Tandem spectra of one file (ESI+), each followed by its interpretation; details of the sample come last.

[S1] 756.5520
118.087,0.023 184.073,1.000 [C5H15NO4P+] 184.120,0.022 185.076,0.072 239.239,0.022 319.217,0.042 437.364,0.039 439.390,0.037
465.390,0.023 575.507,0.077 601.522,0.046 602.529,0.023 633.501,0.028 756.553,0.070 [C42H79NO8P+ (precursor)]
Lipid: PC 34:3 (C42H78NO8P, [M+H]+). Only the total of carbons and double bonds is known. Observed at 10.2 min.

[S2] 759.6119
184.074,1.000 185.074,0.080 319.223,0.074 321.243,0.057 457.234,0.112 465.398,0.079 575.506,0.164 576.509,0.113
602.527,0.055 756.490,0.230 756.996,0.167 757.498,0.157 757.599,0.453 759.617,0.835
Unassigned. Observed at 10.3 min.

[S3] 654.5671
109.102,0.136 121.104,0.143 183.173,0.147 [C12H23O+] 355.285,1.000 [C24H37NO+•] 356.295,0.133 [C24H38NO+] 381.300,0.209 [C23H41O4+] 383.317,0.157 409.330,0.232 [C25H45O4+]
411.345,0.400 [C25H47O4+] 437.364,0.483 438.370,0.136 521.455,0.637 [C33H61O4+ (loss of C6H15NO2)] 522.461,0.207 543.438,0.157
Ion formula C39H76NO6+; adduct and structure open. Class: Glycerolipids. Estimated probability 0.97. Observed at 10.6 min.

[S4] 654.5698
99.080,0.246 [C6H11O+] 155.142,0.189 [C10H19O+] 183.174,0.329 [C12H23O+] 265.251,0.146 [C18H33O+] 266.284,0.250 [C18H36N+] 355.284,1.000 [C21H39O4+] 356.286,0.196 381.298,0.454 [C23H41O4+]
383.318,0.312 411.343,0.293 437.361,0.768 [C27H49O4+] 521.456,0.945 [C33H61O4+ (loss of C6H15NO2)] 522.455,0.402 543.428,0.148
Ion formula C39H76NO6+; adduct and structure open. Class: Glycerolipids. Estimated probability 0.99. Observed at 10.6 min.

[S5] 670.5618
85.101,0.053 [C6H13+] 95.086,0.081 [C7H11+] 211.205,0.099 [C14H27O+] 239.236,0.085 [C16H31O+] 327.253,0.240 [C19H35O4+] 328.257,0.052 355.284,1.000 [C21H39O4+] 356.288,0.217
383.316,0.772 384.315,0.175 411.348,0.122 [C25H47O4+] 523.474,0.613 [C36H61NO+•] 524.477,0.235 525.487,0.049 [C33H65O4+ (loss of C6H11NO3)]
Ion formula C39H76NO7+; adduct and structure open. Class: Glycerolipids. Estimated probability 0.93. Observed at 10.7 min.

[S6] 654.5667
95.086,0.125 [C7H11+] 211.206,0.151 [C14H27O+] 265.257,0.161 355.284,1.000 [C21H39O4+] 356.291,0.195 377.265,0.224 381.300,0.105 [C23H41O4+] 383.312,0.191
409.329,0.789 [C25H45O4+] 410.339,0.254 431.314,0.118 549.485,0.771 [C35H65O4+ (loss of C4H11NO2)] 550.497,0.157 [C38H64NO+ (loss of CH12O5)] 571.474,0.105
C39H76NO6+; most likely C39H72O6 as [M+NH4]+. No structure assigned. Class: Glycerolipids. Estimated probability 1.00. Observed at 10.9 min.

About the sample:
Source given for the study: food metagenome
MS platform: maXis
Run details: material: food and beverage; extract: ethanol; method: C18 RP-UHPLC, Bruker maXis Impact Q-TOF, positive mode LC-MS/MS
Data set: Global Foodomics dataset 3500
Tags: food
